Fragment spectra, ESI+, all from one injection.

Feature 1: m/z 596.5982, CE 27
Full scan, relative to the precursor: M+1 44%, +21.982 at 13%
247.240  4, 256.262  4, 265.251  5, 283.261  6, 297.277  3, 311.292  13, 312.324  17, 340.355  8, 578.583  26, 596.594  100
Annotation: Ion C38H78NO3+, likely [M+H]+ of C38H77NO3; structure open. (p = 0.99). RT = 13.1 min.
Fragment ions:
247.240: C18H31+
256.262: C16H34NO+
265.251: C18H33O+
283.261: C18H35O2+
297.277: C19H37O2+
311.292: C20H39O2+
312.324: C20H42NO+
340.355: C22H46NO+
578.583: C38H76NO2+ (loss of H2O)
596.594: C38H78NO3+ precursor

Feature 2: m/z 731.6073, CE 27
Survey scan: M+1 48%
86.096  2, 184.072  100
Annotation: SM 36:1;O2, C41H83N2O6P, [M+H]+; sphingomyelin by its class-specific fragments. RT = 13.2 min.
Fragment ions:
184.072: C5H15NO4P+

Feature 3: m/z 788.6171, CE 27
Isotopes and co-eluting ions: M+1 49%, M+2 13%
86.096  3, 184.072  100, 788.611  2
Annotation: Ion C44H87NO8P+, likely [M+H]+ of C44H86NO8P; structure open. Class: Glycerophospholipids. (p = 0.99). RT = 13.2 min.
Fragment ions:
184.072: C5H15NO4P+
788.611: C44H87NO8P+ precursor

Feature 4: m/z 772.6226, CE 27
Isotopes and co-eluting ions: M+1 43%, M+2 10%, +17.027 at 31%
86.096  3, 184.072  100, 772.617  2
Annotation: Lipid: PC O-36:2 (C44H86NO7P, [M+H]+). RT = 13.3 min.
Fragment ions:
184.072: C5H15NO4P+
772.617: C44H87NO7P+ precursor

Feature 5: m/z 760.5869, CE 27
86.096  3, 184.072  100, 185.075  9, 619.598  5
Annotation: Ion C42H83NO8P+, likely [M+H]+ of C42H82NO8P; structure open. (p = 0.93). RT = 13.3 min.
Fragment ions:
184.072: C5H15NO4P+
619.598: C41H79O3+

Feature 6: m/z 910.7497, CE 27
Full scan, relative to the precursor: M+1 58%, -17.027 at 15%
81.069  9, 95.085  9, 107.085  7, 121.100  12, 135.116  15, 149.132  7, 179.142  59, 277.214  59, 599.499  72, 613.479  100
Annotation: Ion formula probably C57H100NO7+. RT = 13.1 min.
Fragment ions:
81.069: C6H9+
95.085: C7H11+
107.085: C8H11+
121.100: C9H13+
135.116: C10H15+
149.132: C11H17+
179.142: C12H19O+
277.214: C18H29O2+
599.499: C39H67O4+
613.479: C39H65O5+

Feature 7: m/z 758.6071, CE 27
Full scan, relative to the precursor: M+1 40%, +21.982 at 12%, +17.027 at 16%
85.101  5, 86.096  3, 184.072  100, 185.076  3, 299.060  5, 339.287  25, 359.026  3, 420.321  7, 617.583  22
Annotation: Ion formula C43H85NO7P+; adduct and structure open. (p = 0.99). RT = 13.1 min.
Fragment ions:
85.101: C6H13+
184.072: C5H15NO4P+
339.287: C21H39O3+
420.321: C22H47NO4P+
617.583: C41H77O3+

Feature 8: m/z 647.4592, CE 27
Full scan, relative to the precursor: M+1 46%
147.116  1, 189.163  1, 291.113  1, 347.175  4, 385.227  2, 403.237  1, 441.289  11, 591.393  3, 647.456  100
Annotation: Ion C42H64O3P+, likely [M+H]+ of C42H63O3P; structure open. (p = 0.96). RT = 13.2 min.
Ranked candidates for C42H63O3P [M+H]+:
Irgafos 168, CC(C)(C)c1ccc(OP(Oc2ccc(C(C)(C)C)cc2C(C)(C)C)Oc2ccc(C(C)(C)C)cc2C(C)(C)C)c(C(C)(C)C)c1 (0.42)
tris(3,5-ditert-butylphenyl) phosphite, CC(C)(C)c1cc(OP(Oc2cc(C(C)(C)C)cc(C(C)(C)C)c2)Oc2cc(C(C)(C)C)cc(C(C)(C)C)c2)cc(C(C)(C)C)c1 (0.03)
not listed (0.55)
Fragment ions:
147.116: C11H15+
189.163: C14H21+
291.113: C16H20O3P+
347.175: C20H28O3P+
403.237: C24H36O3P+
591.393: C38H56O3P+ (loss of C4H8)
647.456: C42H64O3P+ precursor

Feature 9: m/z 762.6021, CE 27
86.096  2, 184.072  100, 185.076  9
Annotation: Ion C42H85NO8P+, likely [M+H]+ of C42H84NO8P; structure open. (p = 1.00). RT = 13.1 min.
Fragment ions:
184.072: C5H15NO4P+

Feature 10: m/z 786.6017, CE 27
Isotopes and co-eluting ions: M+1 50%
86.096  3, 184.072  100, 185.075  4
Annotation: Ion formula C44H85NO8P+; adduct and structure open. (p = 1.00). RT = 13.4 min.
Fragment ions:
184.072: C5H15NO4P+

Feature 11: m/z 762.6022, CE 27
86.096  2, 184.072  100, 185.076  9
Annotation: Ion C42H85NO8P+, likely [M+H]+ of C42H84NO8P; structure open. (p = 1.00). RT = 13.3 min.
Fragment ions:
184.072: C5H15NO4P+

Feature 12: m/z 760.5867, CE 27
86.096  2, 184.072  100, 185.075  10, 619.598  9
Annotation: Ion C42H83NO8P+, likely [M+H]+ of C42H82NO8P; structure open. (p = 0.92). RT = 13.1 min.
Fragment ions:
184.072: C5H15NO4P+
619.598: C41H79O3+

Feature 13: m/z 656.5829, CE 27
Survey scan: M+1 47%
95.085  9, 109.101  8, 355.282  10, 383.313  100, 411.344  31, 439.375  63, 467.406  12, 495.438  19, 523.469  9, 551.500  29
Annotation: triacylglycerol; TG 36:0; C39H74O6; [M+NH4]+. RT = 13.2 min.
Fragment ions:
95.085: C7H11+
109.101: C8H13+
355.282: C21H39O4+
383.313: C23H43O4+
411.344: C25H47O4+
439.375: C27H51O4+
467.406: C29H55O4+
495.438: C31H59O4+
523.469: C33H63O4+
551.500: C35H67O4+

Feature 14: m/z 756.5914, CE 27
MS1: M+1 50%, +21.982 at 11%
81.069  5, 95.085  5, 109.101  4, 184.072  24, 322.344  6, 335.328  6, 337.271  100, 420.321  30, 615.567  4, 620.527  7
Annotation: Ion formula C43H83NO7P+; adduct and structure open. (p = 1.00). RT = 13.2 min.
Fragment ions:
81.069: C6H9+
95.085: C7H11+
109.101: C8H13+
184.072: C5H15NO4P+
322.344: C22H44N+
335.328: C23H43O+
337.271: C21H37O3+
420.321: C22H47NO4P+

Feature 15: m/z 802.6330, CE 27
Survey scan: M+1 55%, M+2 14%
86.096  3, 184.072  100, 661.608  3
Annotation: Level 3: PC 37:1 | C45H88NO8P | [M+H]+. RT = 13.3 min.
Fragment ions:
184.072: C5H15NO4P+

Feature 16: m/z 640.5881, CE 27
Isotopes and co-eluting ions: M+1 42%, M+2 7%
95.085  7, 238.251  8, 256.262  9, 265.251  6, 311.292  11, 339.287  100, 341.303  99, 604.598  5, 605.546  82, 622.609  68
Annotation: DG 18:0_18:1, C39H74O5, [M+NH4]+; diacylglycerol by its class-specific fragments. RT = 13.1 min.
Fragment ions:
95.085: C7H11+
238.251: C16H32N+
256.262: C16H34NO+
265.251: C18H33O+
311.292: C20H39O2+
339.287: C21H39O3+
341.303: C21H41O3+
605.546: C39H73O4+ (loss of H2O + NH3)

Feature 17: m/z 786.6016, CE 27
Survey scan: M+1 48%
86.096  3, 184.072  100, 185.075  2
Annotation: Ion formula C44H85NO8P+; adduct and structure open. (p = 1.00). RT = 13.2 min.
Fragment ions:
184.072: C5H15NO4P+

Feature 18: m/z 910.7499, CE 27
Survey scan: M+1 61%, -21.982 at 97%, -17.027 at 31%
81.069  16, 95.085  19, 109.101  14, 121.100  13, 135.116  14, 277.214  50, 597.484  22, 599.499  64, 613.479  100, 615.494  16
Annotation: Tentative: TG 54:7;O (C57H96O7, [M+NH4]+). RT = 13.3 min.
Fragment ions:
109.101: C8H13+
121.100: C9H13+
135.116: C10H15+
277.214: C18H29O2+
597.484: C39H65O4+
599.499: C39H67O4+
613.479: C39H65O5+
615.494: C39H67O5+

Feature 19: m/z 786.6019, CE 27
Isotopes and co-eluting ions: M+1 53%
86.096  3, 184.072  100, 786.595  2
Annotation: Ion formula C44H85NO8P+; adduct and structure open. (p = 1.00). RT = 13.1 min.
Fragment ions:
184.072: C5H15NO4P+
786.595: C44H85NO8P+ precursor

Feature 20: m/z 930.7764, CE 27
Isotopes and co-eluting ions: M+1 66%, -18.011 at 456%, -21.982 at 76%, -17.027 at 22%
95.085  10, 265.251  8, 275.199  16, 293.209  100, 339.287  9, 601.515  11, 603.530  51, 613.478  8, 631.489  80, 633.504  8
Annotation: [M+NH4]+ of C57H100O8. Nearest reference: TG 54:5;O2; the fit is partial. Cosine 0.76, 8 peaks. RT = 13.4 min.
Fragment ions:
265.251: C18H33O+
293.209: C18H29O3+
339.287: C21H39O3+
601.515: C39H69O4+
603.530: C39H71O4+
631.489: C39H67O6+

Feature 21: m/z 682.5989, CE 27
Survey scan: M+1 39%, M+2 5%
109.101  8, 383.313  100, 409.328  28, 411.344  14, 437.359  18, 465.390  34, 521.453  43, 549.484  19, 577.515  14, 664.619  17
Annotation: triacylglycerol; TG 38:1; C41H76O6; [M+NH4]+. RT = 13.2 min.
Fragment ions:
109.101: C8H13+
383.313: C23H43O4+
409.328: C25H45O4+
411.344: C25H47O4+
437.359: C27H49O4+
465.390: C29H53O4+
521.453: C33H61O4+
549.484: C35H65O4+
577.515: C37H69O4+

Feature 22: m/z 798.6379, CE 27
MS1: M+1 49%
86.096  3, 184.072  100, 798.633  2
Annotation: Ion C46H89NO7P+, likely [M+H]+ of C46H88NO7P; structure open. (p = 0.99). RT = 13.3 min.
Fragment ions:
184.072: C5H15NO4P+
798.633: C46H89NO7P+ precursor

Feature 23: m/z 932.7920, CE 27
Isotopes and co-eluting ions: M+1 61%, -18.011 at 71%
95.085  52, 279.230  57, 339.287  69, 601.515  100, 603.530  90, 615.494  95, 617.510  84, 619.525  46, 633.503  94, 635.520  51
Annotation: Ion formula probably C57H106NO8+. RT = 13.2 min.
Fragment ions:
95.085: C7H11+
279.230: C18H31O2+
339.287: C21H39O3+
601.515: C39H69O4+
603.530: C39H71O4+
615.494: C39H67O5+
617.510: C39H69O5+
619.525: C39H71O5+
633.503: C39H69O6+
635.520: C39H71O6+

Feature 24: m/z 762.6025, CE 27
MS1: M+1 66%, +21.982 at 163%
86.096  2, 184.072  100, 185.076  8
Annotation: [M+H]+ of PC 34:0, C42H84NO8P (rule-based lipid annotation). RT = 13.4 min.
Fragment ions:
184.072: C5H15NO4P+

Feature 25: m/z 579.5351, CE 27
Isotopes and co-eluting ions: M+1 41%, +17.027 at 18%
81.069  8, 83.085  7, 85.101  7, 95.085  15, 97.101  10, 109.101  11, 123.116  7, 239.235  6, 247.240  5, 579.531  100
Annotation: Ion formula C37H71O4+; adduct and structure open. (p = 0.99). RT = 13.1 min.
Fragment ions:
81.069: C6H9+
83.085: C6H11+
85.101: C6H13+
95.085: C7H11+
97.101: C7H13+
109.101: C8H13+
123.116: C9H15+
239.235: C16H31O+
247.240: C18H31+
579.531: C37H71O4+ precursor

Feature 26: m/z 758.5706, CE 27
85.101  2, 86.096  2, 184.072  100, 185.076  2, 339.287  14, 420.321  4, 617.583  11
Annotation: Lipid PC 34:2 (C42H80NO8P, [M+H]+); chains and positions are not fixed. (p = 0.97). RT = 13.3 min.
Fragment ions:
184.072: C5H15NO4P+
339.287: C21H39O3+
617.583: C41H77O3+

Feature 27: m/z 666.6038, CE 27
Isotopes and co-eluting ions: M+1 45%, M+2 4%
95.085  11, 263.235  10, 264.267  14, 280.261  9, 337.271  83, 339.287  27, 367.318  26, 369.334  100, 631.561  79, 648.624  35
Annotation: Level 3: DG 18:2_20:0 | C41H76O5 | [M+NH4]+. RT = 13.3 min.
Fragment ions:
95.085: C7H11+
263.235: C18H31O+
264.267: C18H34N+
280.261: C18H34NO+
337.271: C21H37O3+
339.287: C21H39O3+
367.318: C23H43O3+
369.334: C23H45O3+
631.561: C41H75O4+ (loss of H2O + NH3)

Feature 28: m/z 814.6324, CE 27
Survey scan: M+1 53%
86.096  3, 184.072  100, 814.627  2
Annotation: Ion C46H89NO8P+, likely [M+H]+ of C46H88NO8P; structure open. (p = 0.95). RT = 13.2 min.
Fragment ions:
184.072: C5H15NO4P+
814.627: C46H89NO8P+ precursor

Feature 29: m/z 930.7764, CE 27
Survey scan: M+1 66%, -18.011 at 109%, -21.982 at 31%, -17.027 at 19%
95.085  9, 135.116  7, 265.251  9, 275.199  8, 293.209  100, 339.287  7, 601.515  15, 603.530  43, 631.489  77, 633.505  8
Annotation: C57H100O8, [M+NH4]+: TG 54:5;O2 or an isomer (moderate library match). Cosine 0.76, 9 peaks. RT = 13.2 min.
Fragment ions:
265.251: C18H33O+
293.209: C18H29O3+
339.287: C21H39O3+
601.515: C39H69O4+
603.530: C39H71O4+
631.489: C39H67O6+

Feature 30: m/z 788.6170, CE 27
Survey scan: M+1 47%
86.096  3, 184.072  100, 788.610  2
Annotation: Ion C44H87NO8P+, likely [M+H]+ of C44H86NO8P; structure open. (p = 0.99). RT = 13.3 min.
Fragment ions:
184.072: C5H15NO4P+
788.610: C44H87NO8P+ precursor

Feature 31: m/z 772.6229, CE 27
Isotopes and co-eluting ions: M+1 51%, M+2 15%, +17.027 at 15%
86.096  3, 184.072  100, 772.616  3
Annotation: Level 3: PC O-36:2 | C44H86NO7P | [M+H]+. RT = 13.2 min.
Fragment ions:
184.072: C5H15NO4P+
772.616: C44H87NO7P+ precursor

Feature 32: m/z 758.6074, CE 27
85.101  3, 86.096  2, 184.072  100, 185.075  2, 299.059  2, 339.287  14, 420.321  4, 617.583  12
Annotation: Ion formula C43H85NO7P+; adduct and structure open. (p = 0.99). RT = 13.3 min.
Fragment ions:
184.072: C5H15NO4P+
339.287: C21H39O3+
420.321: C22H47NO4P+
617.583: C41H77O3+

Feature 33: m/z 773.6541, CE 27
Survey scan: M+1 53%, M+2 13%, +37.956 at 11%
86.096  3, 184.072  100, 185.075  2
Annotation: Lipid SM 39:1;O2 (C44H89N2O6P, [M+H]+); chains and positions are not fixed. (p = 0.97). RT = 13.3 min.
Fragment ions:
184.072: C5H15NO4P+

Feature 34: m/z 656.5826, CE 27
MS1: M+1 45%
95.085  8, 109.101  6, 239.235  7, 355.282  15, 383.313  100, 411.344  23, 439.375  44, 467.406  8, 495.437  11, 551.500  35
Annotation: [M+NH4]+ of TG 36:0, C39H74O6 (rule-based lipid annotation). RT = 13.3 min.
Fragment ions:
95.085: C7H11+
109.101: C8H13+
239.235: C16H31O+
355.282: C21H39O4+
383.313: C23H43O4+
411.344: C25H47O4+
439.375: C27H51O4+
467.406: C29H55O4+
495.437: C31H59O4+
551.500: C35H67O4+

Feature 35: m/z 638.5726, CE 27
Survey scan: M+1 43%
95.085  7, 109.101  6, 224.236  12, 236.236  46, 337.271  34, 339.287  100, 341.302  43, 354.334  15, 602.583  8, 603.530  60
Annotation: Ion formula C39H76NO5+; adduct and structure open. (p = 1.00). RT = 13.2 min.
Fragment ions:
95.085: C7H11+
109.101: C8H13+
224.236: C15H30N+
236.236: C16H30N+
337.271: C21H37O3+
339.287: C21H39O3+
341.302: C21H41O3+
354.334: C22H44NO2+
603.530: C39H71O4+ (loss of H2O + NH3)

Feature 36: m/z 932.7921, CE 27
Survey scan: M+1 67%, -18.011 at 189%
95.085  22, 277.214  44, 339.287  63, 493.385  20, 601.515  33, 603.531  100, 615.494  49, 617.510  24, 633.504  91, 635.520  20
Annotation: Ion formula probably C57H106NO8+. RT = 13.4 min.
Fragment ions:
95.085: C7H11+
277.214: C18H29O2+
339.287: C21H39O3+
493.385: C30H53O5+
601.515: C39H69O4+
603.531: C39H71O4+
615.494: C39H67O5+
617.510: C39H69O5+
633.504: C39H69O6+
635.520: C39H71O6+

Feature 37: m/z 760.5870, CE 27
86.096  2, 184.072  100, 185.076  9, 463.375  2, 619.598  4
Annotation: Ion C42H83NO8P+, likely [M+H]+ of C42H82NO8P; structure open. (p = 0.93). RT = 13.4 min.
Fragment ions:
184.072: C5H15NO4P+

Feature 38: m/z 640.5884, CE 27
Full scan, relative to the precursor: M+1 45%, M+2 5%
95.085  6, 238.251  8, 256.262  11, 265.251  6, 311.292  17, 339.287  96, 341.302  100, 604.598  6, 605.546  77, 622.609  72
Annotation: Fragments are those of a diacylglycerol. Mass fits DG 18:0_18:1, C39H74O5, as [M+NH4]+. RT = 13.3 min.
Fragment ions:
95.085: C7H11+
238.251: C16H32N+
256.262: C16H34NO+
265.251: C18H33O+
311.292: C20H39O2+
339.287: C21H39O3+
341.302: C21H41O3+
605.546: C39H73O4+ (loss of H2O + NH3)

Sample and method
Source: Helicoverpa armigera
MS platform: Thermo Fusion Tribrid Orbitrap
Method: positive mode
Time: early response (0.5-6 h)
Treatment: artificial diet (control)
Medium: artificial diet
Material: whole larvae
This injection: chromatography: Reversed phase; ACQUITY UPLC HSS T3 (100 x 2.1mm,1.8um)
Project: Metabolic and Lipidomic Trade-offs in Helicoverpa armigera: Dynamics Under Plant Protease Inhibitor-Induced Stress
